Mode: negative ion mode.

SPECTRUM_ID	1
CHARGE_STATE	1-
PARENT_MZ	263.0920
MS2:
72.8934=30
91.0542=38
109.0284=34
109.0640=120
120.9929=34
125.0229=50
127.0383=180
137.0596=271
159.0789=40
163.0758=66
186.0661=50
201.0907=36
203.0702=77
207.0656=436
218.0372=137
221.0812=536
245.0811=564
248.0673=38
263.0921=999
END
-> Ion formula C14H15O5-; adduct and structure open.
Peaks: m/z 263.0921 C14H15O5- (precursor); m/z 245.0811 C14H13O4- (H2O lost); m/z 221.0812 C12H13O4- (C2H2O lost); m/z 207.0656 C11H11O4- (C3H4O lost); m/z 203.0702 C12H11O3- (C2H4O2 lost); m/z 163.0758 C10H11O2- (C4H4O3 lost)

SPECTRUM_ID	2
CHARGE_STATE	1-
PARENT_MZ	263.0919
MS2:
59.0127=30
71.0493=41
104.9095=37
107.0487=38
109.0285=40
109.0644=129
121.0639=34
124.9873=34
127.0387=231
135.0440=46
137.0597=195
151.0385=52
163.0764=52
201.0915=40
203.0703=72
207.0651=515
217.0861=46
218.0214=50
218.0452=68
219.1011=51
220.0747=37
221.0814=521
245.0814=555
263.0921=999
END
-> Ion formula C14H15O5-; adduct and structure open.
Peaks: m/z 263.0921 C14H15O5- (precursor); m/z 245.0814 C14H13O4- (H2O lost); m/z 221.0814 C12H13O4- (C2H2O lost); m/z 217.0861 C13H13O3- (CH2O2 lost); m/z 207.0651 C11H11O4- (C3H4O lost); m/z 203.0703 C12H11O3- (C2H4O2 lost); m/z 201.0915 C13H13O2- (CH2O3 lost); m/z 163.0764 C10H11O2- (C4H4O3 lost); m/z 109.0285 C6H5O2- (C8H10O3 lost); m/z 71.0493 C4H7O- (C10H8O4 lost)

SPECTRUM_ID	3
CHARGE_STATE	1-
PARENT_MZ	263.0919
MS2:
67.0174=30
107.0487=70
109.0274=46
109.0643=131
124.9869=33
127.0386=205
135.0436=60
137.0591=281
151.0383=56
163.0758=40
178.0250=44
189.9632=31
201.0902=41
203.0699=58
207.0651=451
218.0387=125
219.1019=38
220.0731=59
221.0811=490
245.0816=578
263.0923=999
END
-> Ion formula C14H15O5-; adduct and structure open.
Peaks: m/z 263.0923 C14H15O5- (precursor); m/z 245.0816 C14H13O4- (H2O lost); m/z 221.0811 C12H13O4- (C2H2O lost); m/z 220.0731 C12H12O4-•; m/z 219.1019 C13H15O3- (CO2 lost); m/z 207.0651 C11H11O4- (C3H4O lost); m/z 163.0758 C10H11O2- (C4H4O3 lost)

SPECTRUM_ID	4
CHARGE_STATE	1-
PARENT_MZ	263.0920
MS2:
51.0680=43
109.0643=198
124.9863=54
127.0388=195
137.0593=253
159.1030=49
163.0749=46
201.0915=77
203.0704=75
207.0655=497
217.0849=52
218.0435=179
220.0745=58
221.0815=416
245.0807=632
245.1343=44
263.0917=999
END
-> Ion formula C14H15O5-; adduct and structure open.
Peaks: m/z 263.0917 C14H15O5- (precursor); m/z 245.0807 C14H13O4- (H2O lost); m/z 221.0815 C12H13O4- (C2H2O lost); m/z 207.0655 C11H11O4- (C3H4O lost); m/z 203.0704 C12H11O3- (C2H4O2 lost); m/z 201.0915 C13H13O2- (CH2O3 lost)

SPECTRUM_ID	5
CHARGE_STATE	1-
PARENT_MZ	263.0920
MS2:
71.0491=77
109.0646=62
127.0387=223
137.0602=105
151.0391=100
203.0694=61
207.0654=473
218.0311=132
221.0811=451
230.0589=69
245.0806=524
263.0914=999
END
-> Ion formula C14H15O5-; adduct and structure open.
Peaks: m/z 263.0914 C14H15O5- (precursor); m/z 245.0806 C14H13O4- (H2O lost); m/z 230.0589 C13H10O4-•; m/z 221.0811 C12H13O4- (C2H2O lost); m/z 207.0654 C11H11O4- (C3H4O lost); m/z 151.0391 C8H7O3- (C6H8O2 lost); m/z 137.0602 C8H9O2- (C6H6O3 lost)

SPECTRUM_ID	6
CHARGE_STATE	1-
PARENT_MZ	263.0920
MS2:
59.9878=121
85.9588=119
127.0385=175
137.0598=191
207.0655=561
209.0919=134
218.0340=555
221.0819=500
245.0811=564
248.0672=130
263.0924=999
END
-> Ion formula C14H15O5-; adduct and structure open.
Peaks: m/z 263.0924 C14H15O5- (precursor); m/z 245.0811 C14H13O4- (H2O lost); m/z 221.0819 C12H13O4- (C2H2O lost); m/z 207.0655 C11H11O4- (C3H4O lost); m/z 137.0598 C8H9O2- (C6H6O3 lost)

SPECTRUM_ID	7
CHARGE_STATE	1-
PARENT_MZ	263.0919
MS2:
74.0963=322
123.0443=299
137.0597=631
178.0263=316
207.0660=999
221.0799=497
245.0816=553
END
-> Ion formula C14H15O5-; adduct and structure open.
Peaks: m/z 245.0816 C14H13O4- (H2O lost); m/z 207.0660 C11H11O4- (C3H4O lost); m/z 178.0263 C9H6O4-•; m/z 123.0443 C7H7O2- (C7H8O3 lost)

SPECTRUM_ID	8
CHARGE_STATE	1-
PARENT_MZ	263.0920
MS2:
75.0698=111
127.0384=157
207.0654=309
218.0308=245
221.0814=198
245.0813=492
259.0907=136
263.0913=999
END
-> Ion formula C14H15O5-; adduct and structure open.
Peaks: m/z 263.0913 C14H15O5- (precursor); m/z 245.0813 C14H13O4- (H2O lost); m/z 221.0814 C12H13O4- (C2H2O lost); m/z 207.0654 C11H11O4- (C3H4O lost)
